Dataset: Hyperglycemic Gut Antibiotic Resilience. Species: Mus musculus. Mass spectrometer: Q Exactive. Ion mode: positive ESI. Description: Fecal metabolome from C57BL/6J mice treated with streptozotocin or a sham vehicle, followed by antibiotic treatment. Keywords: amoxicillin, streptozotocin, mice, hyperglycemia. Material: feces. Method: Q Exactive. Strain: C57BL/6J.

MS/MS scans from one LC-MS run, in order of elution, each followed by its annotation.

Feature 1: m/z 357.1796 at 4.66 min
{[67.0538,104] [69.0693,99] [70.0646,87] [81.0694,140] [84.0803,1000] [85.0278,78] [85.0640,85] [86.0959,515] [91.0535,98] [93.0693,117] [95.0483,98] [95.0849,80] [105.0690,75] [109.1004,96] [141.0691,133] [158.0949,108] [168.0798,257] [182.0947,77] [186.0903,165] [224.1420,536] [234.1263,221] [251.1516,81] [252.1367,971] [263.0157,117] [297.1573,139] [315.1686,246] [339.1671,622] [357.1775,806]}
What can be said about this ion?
The ion is best explained as C20H25N2O4+.
Peaks: 67.0538 C5H7+; 69.0693 C5H9+; 70.0646 C4H8N+; 81.0694 C6H9+; 84.0803 C5H10N+; 85.0278 C4H5O2+; 85.0640 C5H9O+; 86.0959 C5H12N+; 91.0535 C7H7+; 93.0693 C7H9+; 95.0483 C6H7O+; 95.0849 C7H11+; 105.0690 C8H9+; 109.1004 C8H13+; 141.0691 C11H9+; 158.0949 C11H12N+; 168.0798 C12H10N+; 182.0947 C13H12N+; 186.0903 C12H12NO+; 224.1420 C16H18N+; 234.1263 C17H16N+; 252.1367 C17H18NO+; 297.1573 C18H21N2O2+; 315.1686 C18H23N2O3+; 339.1671 C20H23N2O3+; 357.1775 C20H25N2O4+ (precursor)

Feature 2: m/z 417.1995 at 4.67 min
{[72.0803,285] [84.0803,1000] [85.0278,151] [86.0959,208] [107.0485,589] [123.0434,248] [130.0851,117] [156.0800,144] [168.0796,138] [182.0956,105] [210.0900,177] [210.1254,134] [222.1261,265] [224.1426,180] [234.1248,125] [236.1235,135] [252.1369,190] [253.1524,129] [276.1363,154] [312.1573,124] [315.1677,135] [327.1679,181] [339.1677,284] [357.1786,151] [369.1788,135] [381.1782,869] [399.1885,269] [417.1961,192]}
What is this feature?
Ion C22H29N2O6+, likely [M+H]+ of C22H28N2O6; structure open. Estimated probability 0.95.
Peaks: 72.0803 C4H10N+; 84.0803 C5H10N+; 85.0278 C4H5O2+; 86.0959 C5H12N+; 107.0485 C7H7O+; 123.0434 C7H7O2+; 130.0851 C6H12NO2+; 156.0800 C11H10N+; 168.0796 C12H10N+; 182.0956 C13H12N+; 210.0900 C14H12NO+; 222.1261 C16H16N+; 224.1426 C16H18N+; 252.1369 C17H18NO+; 253.1524 C13H21N2O3+; 276.1363 C19H18NO+; 312.1573 C19H22NO3+; 315.1677 C18H23N2O3+; 327.1679 C19H23N2O3+; 339.1677 C20H23N2O3+; 357.1786 C20H25N2O4+; 369.1788 C21H25N2O4+; 381.1782 C22H25N2O4+; 399.1885 C22H27N2O5+; 417.1961 C22H29N2O6+ (precursor)
Structure candidates for C22H28N2O6 [M+H]+, most likely first: O=C(CCc1ccc(O)cc1O)NCCCCNC(=O)CCc1ccc(O)cc1O 0.15; OC(CCc1ccc(O)c(O)c1)=NCCCCN=C(O)CCc1ccc(O)c(O)c1 (in silico) 0.12; none of these 0.73

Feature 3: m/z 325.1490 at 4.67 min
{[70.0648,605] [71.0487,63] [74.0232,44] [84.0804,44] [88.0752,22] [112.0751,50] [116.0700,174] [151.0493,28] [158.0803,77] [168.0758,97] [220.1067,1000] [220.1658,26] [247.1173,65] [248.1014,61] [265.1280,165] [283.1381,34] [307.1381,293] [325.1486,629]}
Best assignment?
Ion C14H21N4O5+, likely [M+H]+ of C14H20N4O5; structure open. Likely class: Carboxylic acids and derivatives. Estimated probability 0.98.
Peaks: 70.0648 C4H8N+; 71.0487 C4H7O+; 74.0232 C2H4NO2+; 84.0804 C5H10N+; 112.0751 C6H10NO+; 116.0700 C5H10NO2+; 158.0803 C7H12NO3+; 168.0758 C7H10N3O2+; 220.1067 C11H14N3O2+; 247.1173 C12H15N4O2+; 248.1014 C12H14N3O3+; 265.1280 C12H17N4O3+; 307.1381 C14H19N4O4+; 325.1486 C14H21N4O5+ (precursor)

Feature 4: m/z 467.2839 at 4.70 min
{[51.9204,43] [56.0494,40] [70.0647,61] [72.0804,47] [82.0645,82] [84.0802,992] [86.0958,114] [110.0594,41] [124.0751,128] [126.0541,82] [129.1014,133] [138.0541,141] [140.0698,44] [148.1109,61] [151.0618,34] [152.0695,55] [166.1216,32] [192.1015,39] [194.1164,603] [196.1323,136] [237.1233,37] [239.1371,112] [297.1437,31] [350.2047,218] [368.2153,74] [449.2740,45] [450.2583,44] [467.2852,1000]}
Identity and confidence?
Ion formula C23H39N4O6+; adduct and structure open. Likely class: Carboxylic acids and derivatives. Estimated probability 0.97.
Peaks: 56.0494 C3H6N+; 70.0647 C4H8N+; 72.0804 C4H10N+; 82.0645 C5H8N+; 84.0802 C5H10N+; 86.0958 C5H12N+; 110.0594 C6H8NO+; 124.0751 C7H10NO+; 126.0541 C6H8NO2+; 129.1014 C6H13N2O+; 138.0541 C7H8NO2+; 140.0698 C7H10NO2+; 148.1109 C10H14N+; 152.0695 C8H10NO2+; 194.1164 C11H16NO2+; 196.1323 C11H18NO2+; 239.1371 C12H19N2O3+; 350.2047 C18H28N3O4+; 368.2153 C18H30N3O5+; 449.2740 C23H37N4O5+; 450.2583 C23H36N3O6+; 467.2852 C23H39N4O6+ (precursor)

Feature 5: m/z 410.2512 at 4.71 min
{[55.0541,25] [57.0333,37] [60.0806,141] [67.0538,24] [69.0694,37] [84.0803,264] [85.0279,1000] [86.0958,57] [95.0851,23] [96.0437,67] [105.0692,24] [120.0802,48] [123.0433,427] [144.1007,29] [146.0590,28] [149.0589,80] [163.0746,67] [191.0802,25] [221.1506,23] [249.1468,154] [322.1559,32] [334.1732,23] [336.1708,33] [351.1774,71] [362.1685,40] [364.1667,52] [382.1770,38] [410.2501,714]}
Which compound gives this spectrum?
acylcarnitine; CAR 15:4;O2; C22H35NO6; [M+H]+. The places of the oxygens and of any double bond are not determined.
Peaks: 60.0806 C3H10N+; 84.0803 C5H10N+; 85.0279 C4H5O2+; 86.0958 C5H12N+; 96.0437 C5H6NO+; 120.0802 C8H10N+; 123.0433 C7H7O2+; 149.0589 C9H9O2+; 163.0746 C10H11O2+; 249.1468 C15H21O3+; 351.1774 C19H27O6+; 410.2501 C22H36NO6+ (precursor)

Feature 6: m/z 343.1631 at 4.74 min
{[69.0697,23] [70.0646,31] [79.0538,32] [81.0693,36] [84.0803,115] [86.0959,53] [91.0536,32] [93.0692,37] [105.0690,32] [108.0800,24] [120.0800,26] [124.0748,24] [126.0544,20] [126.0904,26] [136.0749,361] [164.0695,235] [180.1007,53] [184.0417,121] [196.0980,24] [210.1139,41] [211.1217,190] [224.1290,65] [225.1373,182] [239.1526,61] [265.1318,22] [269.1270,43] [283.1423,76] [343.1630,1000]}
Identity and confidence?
Ion formula C19H23N2O4+; adduct and structure open. May be an in-source fragment. Estimated probability 0.94.
Peaks: 69.0697 C5H9+; 70.0646 C4H8N+; 79.0538 C6H7+; 81.0693 C6H9+; 84.0803 C5H10N+; 86.0959 C5H12N+; 91.0536 C7H7+; 93.0692 C7H9+; 105.0690 C8H9+; 108.0800 C7H10N+; 120.0800 C8H10N+; 124.0748 C7H10NO+; 126.0544 C6H8NO2+; 126.0904 C7H12NO+; 136.0749 C8H10NO+; 164.0695 C9H10NO2+; 180.1007 C10H14NO2+; 210.1139 C14H14N2+•; 211.1217 C14H15N2+; 224.1290 C15H16N2+•; 225.1373 C15H17N2+; 239.1526 C16H19N2+; 265.1318 C17H17N2O+; 269.1270 C16H17N2O2+; 283.1423 C17H19N2O2+; 343.1630 C19H23N2O4+ (precursor)

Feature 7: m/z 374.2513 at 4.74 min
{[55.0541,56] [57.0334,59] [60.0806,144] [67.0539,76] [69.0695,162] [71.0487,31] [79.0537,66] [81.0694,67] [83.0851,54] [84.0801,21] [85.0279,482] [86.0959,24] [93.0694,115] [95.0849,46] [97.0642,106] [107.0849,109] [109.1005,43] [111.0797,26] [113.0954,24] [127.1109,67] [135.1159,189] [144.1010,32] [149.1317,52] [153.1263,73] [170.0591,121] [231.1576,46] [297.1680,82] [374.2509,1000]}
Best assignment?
[M+H]+ of CAR 12:1;O2, C19H35NO6 (rule-based lipid annotation).
Peaks: 55.0541 C4H7+; 57.0334 C3H5O+; 60.0806 C3H10N+; 67.0539 C5H7+; 69.0695 C5H9+; 71.0487 C4H7O+; 79.0537 C6H7+; 81.0694 C6H9+; 83.0851 C6H11+; 84.0801 C5H10N+; 85.0279 C4H5O2+; 86.0959 C5H12N+; 93.0694 C7H9+; 95.0849 C7H11+; 97.0642 C6H9O+; 107.0849 C8H11+; 109.1005 C8H13+; 111.0797 C7H11O+; 113.0954 C7H13O+; 127.1109 C8H15O+; 135.1159 C10H15+; 144.1010 C7H14NO2+; 149.1317 C11H17+; 153.1263 C10H17O+; 170.0591 C11H8NO+; 231.1576 C12H23O4+; 297.1680 C16H25O5+; 374.2509 C19H36NO6+ (precursor)

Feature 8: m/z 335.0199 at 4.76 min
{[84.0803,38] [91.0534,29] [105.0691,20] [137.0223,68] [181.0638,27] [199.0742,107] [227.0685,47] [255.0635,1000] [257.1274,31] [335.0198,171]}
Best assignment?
Ion C15H11O7S+, likely [M+H]+ of C15H10O7S; structure open. Likely class: Isoflavonoids. Estimated probability 0.97.
Peaks: 137.0223 C7H5O3+; 199.0742 C13H11O2+; 227.0685 C14H11O3+; 255.0635 C15H11O4+; 335.0198 C15H11O7S+ (precursor)
Structure candidates for C15H10O7S [M+H]+, most likely first: [3-(4-hydroxyphenyl)-4-oxochromen-7-yl] hydrogen sulfate, O=c1c(-c2ccc(O)cc2)coc2cc(OS(=O)(=O)O)ccc12 0.19; Daidzein 4'-sulfate, O=c1c(-c2ccc(OS(=O)(=O)O)cc2)coc2cc(O)ccc12 0.12; none of these 0.69

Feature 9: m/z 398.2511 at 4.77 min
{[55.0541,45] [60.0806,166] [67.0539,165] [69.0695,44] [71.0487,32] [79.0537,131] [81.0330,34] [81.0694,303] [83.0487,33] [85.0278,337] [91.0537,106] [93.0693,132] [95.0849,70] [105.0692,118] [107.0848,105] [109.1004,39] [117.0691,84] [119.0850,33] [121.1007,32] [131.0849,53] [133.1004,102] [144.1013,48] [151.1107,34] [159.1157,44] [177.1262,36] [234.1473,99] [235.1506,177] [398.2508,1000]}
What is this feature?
Fragments are those of a acylcarnitine. Mass fits CAR 14:3;O2, C21H35NO6, as [M+H]+. Only the carbons, unsaturation and extra oxygens of the chain are known.
Peaks: 55.0541 C4H7+; 60.0806 C3H10N+; 67.0539 C5H7+; 69.0695 C5H9+; 71.0487 C4H7O+; 79.0537 C6H7+; 81.0330 C5H5O+; 81.0694 C6H9+; 83.0487 C5H7O+; 85.0278 C4H5O2+; 91.0537 C7H7+; 93.0693 C7H9+; 95.0849 C7H11+; 105.0692 C8H9+; 107.0848 C8H11+; 109.1004 C8H13+; 117.0691 C9H9+; 119.0850 C9H11+; 121.1007 C9H13+; 131.0849 C10H11+; 133.1004 C10H13+; 144.1013 C7H14NO2+; 151.1107 C10H15O+; 159.1157 C12H15+; 177.1262 C12H17O+; 234.1473 C14H20NO2+; 398.2508 C21H36NO6+ (precursor)

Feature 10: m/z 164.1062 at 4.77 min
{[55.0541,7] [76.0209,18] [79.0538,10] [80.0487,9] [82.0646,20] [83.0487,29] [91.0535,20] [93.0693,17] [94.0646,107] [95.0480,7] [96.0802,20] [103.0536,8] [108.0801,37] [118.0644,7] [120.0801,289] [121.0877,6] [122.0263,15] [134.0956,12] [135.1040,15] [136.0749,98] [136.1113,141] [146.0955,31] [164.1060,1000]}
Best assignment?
Ion formula C10H14NO+; adduct and structure open. Estimated probability 1.00.
Peaks: 82.0646 C5H8N+; 83.0487 C5H7O+; 91.0535 C7H7+; 93.0693 C7H9+; 94.0646 C6H8N+; 96.0802 C6H10N+; 108.0801 C7H10N+; 120.0801 C8H10N+; 134.0956 C9H12N+; 136.0749 C8H10NO+; 136.1113 C9H14N+; 146.0955 C10H12N+; 164.1060 C10H14NO+ (precursor)

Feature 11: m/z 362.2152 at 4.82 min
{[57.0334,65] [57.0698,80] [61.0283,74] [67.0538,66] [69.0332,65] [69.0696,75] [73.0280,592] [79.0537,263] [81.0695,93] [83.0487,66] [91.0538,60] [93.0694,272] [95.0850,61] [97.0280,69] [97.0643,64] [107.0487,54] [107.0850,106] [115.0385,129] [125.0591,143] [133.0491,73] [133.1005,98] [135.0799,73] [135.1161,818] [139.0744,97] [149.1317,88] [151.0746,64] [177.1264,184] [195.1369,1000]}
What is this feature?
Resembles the [M+NH4]+ spectrum of 2-[2-[(Z)-pent-2-enyl]-3-[3,4,5-trihydroxy-6-(hydroxymethyl)oxan-2-yl]oxycyclopentyl]acetic acid (CCC=CCC1C(CC(=O)O)CCC1OC1OC(CO)C(O)C(O)C1O, m/z 392.2279); the precursor differs by -CH2O. 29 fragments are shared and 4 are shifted. Ion C17H32NO7+, neutral C17H28O7. The formula is firmer than the structure.
Peaks: 57.0698 C4H9+; 61.0283 C2H5O2+; 67.0538 C5H7+; 69.0332 C4H5O+; 69.0696 C5H9+; 79.0537 C6H7+; 81.0695 C6H9+; 83.0487 C5H7O+; 91.0538 C7H7+; 93.0694 C7H9+; 95.0850 C7H11+; 97.0280 C5H5O2+; 97.0643 C6H9O+; 107.0487 C7H7O+; 107.0850 C8H11+; 115.0385 C5H7O3+; 125.0591 C7H9O2+; 133.1005 C10H13+; 135.0799 C9H11O+; 135.1161 C10H15+; 139.0744 C8H11O2+; 149.1317 C11H17+; 177.1264 C12H17O+; 195.1369 C12H19O2+

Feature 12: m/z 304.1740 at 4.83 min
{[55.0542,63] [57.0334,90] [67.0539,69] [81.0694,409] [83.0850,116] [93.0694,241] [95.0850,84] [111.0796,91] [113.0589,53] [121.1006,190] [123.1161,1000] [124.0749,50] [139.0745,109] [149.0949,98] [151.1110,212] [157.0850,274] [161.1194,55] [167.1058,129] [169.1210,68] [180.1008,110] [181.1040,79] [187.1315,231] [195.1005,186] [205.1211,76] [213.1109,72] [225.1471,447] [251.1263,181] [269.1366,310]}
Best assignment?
Ion C14H26NO6+, likely [M+NH4]+ of C14H22O6; structure open. Estimated probability 0.96.
Peaks: 55.0542 C4H7+; 57.0334 C3H5O+; 67.0539 C5H7+; 81.0694 C6H9+; 83.0850 C6H11+; 93.0694 C7H9+; 95.0850 C7H11+; 111.0796 C7H11O+; 113.0589 C6H9O2+; 121.1006 C9H13+; 123.1161 C9H15+; 139.0745 C8H11O2+; 149.0949 C10H13O+; 151.1110 C10H15O+; 157.0850 C8H13O3+; 167.1058 C10H15O2+; 169.1210 C10H17O2+; 187.1315 C10H19O3+; 195.1005 C11H15O3+; 205.1211 C13H17O2+; 213.1109 C11H17O4+; 225.1471 C13H21O3+; 251.1263 C14H19O4+; 269.1366 C14H21O5+

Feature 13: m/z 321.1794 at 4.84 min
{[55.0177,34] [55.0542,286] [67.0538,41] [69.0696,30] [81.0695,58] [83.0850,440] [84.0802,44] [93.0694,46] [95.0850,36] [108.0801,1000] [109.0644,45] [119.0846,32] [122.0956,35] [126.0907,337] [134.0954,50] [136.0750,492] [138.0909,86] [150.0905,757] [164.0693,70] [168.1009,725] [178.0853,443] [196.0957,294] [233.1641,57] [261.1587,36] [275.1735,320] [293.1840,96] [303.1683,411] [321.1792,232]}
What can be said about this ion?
Ion C17H25N2O4+, likely [M+H]+ of C17H24N2O4; structure open. Estimated probability 0.90.
Peaks: 55.0542 C4H7+; 67.0538 C5H7+; 81.0695 C6H9+; 83.0850 C6H11+; 84.0802 C5H10N+; 93.0694 C7H9+; 108.0801 C7H10N+; 109.0644 C7H9O+; 126.0907 C7H12NO+; 134.0954 C9H12N+; 136.0750 C8H10NO+; 138.0909 C8H12NO+; 150.0905 C9H12NO+; 164.0693 C9H10NO2+; 168.1009 C9H14NO2+; 178.0853 C10H12NO2+; 196.0957 C10H14NO3+; 233.1641 C14H21N2O+; 275.1735 C16H23N2O2+; 293.1840 C16H25N2O3+; 303.1683 C17H23N2O3+; 321.1792 C17H25N2O4+ (precursor)

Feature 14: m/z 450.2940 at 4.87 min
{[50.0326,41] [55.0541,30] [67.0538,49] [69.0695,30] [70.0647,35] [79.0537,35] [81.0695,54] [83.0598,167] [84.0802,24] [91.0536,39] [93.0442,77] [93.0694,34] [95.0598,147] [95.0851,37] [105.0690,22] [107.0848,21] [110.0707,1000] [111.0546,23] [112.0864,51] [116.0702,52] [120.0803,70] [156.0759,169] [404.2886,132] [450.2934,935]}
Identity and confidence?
Ion C24H40N3O5+, likely [M+H]+ of C24H39N3O5; structure open. Likely class: Carboxylic acids and derivatives. Estimated probability 0.77.
Peaks: 67.0538 C5H7+; 81.0695 C6H9+; 83.0598 C4H7N2+; 93.0442 C5H5N2+; 95.0598 C5H7N2+; 110.0707 C5H8N3+; 112.0864 C5H10N3+; 116.0702 C5H10NO2+; 120.0803 C8H10N+; 156.0759 C6H10N3O2+; 404.2886 C23H38N3O3+; 450.2934 C24H40N3O5+ (precursor)

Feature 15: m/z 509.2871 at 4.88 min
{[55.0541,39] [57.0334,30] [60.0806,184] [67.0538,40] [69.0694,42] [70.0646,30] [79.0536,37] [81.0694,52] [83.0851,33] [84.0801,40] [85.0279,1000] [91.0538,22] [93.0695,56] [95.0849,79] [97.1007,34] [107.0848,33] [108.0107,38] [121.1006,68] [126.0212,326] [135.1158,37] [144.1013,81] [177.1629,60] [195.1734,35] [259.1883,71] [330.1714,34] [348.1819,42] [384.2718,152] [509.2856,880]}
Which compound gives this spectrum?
Ion C23H45N2O8S+, likely [M+H]+ of C23H44N2O8S; structure open. Likely class: Fatty Acyls. Estimated probability 0.98.
Peaks: 60.0806 C3H10N+; 67.0538 C5H7+; 69.0694 C5H9+; 81.0694 C6H9+; 84.0801 C5H10N+; 85.0279 C4H5O2+; 93.0695 C7H9+; 95.0849 C7H11+; 121.1006 C9H13+; 126.0212 C2H8NO3S+; 144.1013 C7H14NO2+; 177.1629 C13H21+; 259.1883 C14H27O4+; 348.1819 C16H30NO5S+; 384.2718 C21H38NO5+; 509.2856 C23H45N2O8S+ (precursor)
Structure candidates for C23H44N2O8S [M+H]+, most likely first: C[N+](C)(C)CC(CC(=O)[O-])OC(=O)CCCCCCCCCCCCC(=O)NCCS(=O)(=O)O (in silico) 0.22; none of these 0.78

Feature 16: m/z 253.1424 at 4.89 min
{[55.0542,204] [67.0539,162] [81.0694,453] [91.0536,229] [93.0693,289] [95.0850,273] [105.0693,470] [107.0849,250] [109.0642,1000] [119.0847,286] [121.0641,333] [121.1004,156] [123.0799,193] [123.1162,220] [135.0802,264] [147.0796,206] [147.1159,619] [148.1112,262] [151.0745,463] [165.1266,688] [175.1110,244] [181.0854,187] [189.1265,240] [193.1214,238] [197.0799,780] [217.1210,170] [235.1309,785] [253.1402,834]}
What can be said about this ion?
Unknown.

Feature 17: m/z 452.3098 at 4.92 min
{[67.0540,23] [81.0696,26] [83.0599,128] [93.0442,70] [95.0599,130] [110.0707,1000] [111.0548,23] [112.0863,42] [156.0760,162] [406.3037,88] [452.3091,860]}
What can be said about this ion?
Ion C24H42N3O5+, likely [M+H]+ of C24H41N3O5; structure open. Likely class: Carboxylic acids and derivatives. Estimated probability 0.93.
Peaks: 83.0599 C4H7N2+; 93.0442 C5H5N2+; 95.0599 C5H7N2+; 110.0707 C5H8N3+; 112.0863 C5H10N3+; 156.0760 C6H10N3O2+; 406.3037 C23H40N3O3+; 452.3091 C24H42N3O5+ (precursor)
Structure candidates for C24H41N3O5 [M+H]+, most likely first: O=C(O)CCCCCCCCCCCCCCCCC(=O)NC(Cc1cnc[nH]1)C(=O)O (in silico) 0.09; O=C(CCCCCCCC1OC1CCCCCCCCO)NC(Cc1cnc[nH]1)C(=O)O (in silico) 0.05; none of these 0.86

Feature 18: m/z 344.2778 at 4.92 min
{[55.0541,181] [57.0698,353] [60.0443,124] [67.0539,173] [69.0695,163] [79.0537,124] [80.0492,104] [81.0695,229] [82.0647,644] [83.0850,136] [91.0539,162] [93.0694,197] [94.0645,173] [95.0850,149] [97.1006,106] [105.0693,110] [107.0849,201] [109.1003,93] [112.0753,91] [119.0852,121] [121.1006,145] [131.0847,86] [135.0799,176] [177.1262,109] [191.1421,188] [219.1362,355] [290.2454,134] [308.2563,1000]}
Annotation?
Ion formula C19H38NO4+; adduct and structure open. Estimated probability 0.99.
Peaks: 55.0541 C4H7+; 57.0698 C4H9+; 60.0443 C2H6NO+; 67.0539 C5H7+; 69.0695 C5H9+; 79.0537 C6H7+; 80.0492 C5H6N+; 81.0695 C6H9+; 82.0647 C5H8N+; 83.0850 C6H11+; 91.0539 C7H7+; 93.0694 C7H9+; 94.0645 C6H8N+; 95.0850 C7H11+; 97.1006 C7H13+; 105.0693 C8H9+; 107.0849 C8H11+; 109.1003 C8H13+; 112.0753 C6H10NO+; 119.0852 C9H11+; 121.1006 C9H13+; 131.0847 C10H11+; 135.0799 C9H11O+; 177.1262 C12H17O+; 290.2454 C19H32NO+; 308.2563 C19H34NO2+

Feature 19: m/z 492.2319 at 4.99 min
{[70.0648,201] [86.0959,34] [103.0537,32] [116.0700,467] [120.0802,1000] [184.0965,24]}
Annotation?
Ion formula C24H34N3O8+; adduct and structure open. Likely class: Carboxylic acids and derivatives. Estimated probability 0.99.
Peaks: 70.0648 C4H8N+; 116.0700 C5H10NO2+; 120.0802 C8H10N+

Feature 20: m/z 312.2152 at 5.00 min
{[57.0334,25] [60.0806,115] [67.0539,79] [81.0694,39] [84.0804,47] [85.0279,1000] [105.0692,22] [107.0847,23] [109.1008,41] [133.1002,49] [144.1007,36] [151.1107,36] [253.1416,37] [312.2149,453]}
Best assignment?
CAR 10:2, C17H29NO4, [M+H]+; acylcarnitine by its class-specific fragments. Double-bond position and branching are not determined.
Peaks: 60.0806 C3H10N+; 67.0539 C5H7+; 84.0804 C5H10N+; 85.0279 C4H5O2+; 109.1008 C8H13+; 133.1002 C10H13+; 312.2149 C17H30NO4+ (precursor)

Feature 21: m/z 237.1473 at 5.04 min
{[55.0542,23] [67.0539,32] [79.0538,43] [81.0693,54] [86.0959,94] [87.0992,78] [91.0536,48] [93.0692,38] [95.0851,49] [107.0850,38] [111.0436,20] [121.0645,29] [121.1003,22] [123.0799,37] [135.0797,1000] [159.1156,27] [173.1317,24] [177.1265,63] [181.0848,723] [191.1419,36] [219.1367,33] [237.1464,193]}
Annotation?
Ion formula C14H21O3+; adduct and structure open. Estimated probability 0.99.
Peaks: 79.0538 C6H7+; 81.0693 C6H9+; 91.0536 C7H7+; 95.0851 C7H11+; 135.0797 C9H11O+; 177.1265 C12H17O+; 181.0848 C10H13O3+; 237.1464 C14H21O3+ (precursor)

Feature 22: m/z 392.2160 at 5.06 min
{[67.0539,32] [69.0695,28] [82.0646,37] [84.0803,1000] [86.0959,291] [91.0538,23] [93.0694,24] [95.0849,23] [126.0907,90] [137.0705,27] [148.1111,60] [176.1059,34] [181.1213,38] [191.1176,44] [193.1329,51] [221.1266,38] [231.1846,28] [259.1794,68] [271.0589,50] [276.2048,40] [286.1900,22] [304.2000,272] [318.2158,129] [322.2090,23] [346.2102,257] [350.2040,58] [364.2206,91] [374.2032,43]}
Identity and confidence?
Ion formula probably C20H30N3O5+. Estimated probability 0.78.
Peaks: 84.0803 C5H10N+; 86.0959 C5H12N+; 126.0907 C7H12NO+; 148.1111 C10H14N+; 191.1176 C11H15N2O+; 193.1329 C11H17N2O+; 259.1794 C16H23N2O+; 304.2000 C17H26N3O2+; 318.2158 C18H28N3O2+; 346.2102 C19H28N3O3+; 350.2040 C18H28N3O4+; 364.2206 C19H30N3O4+
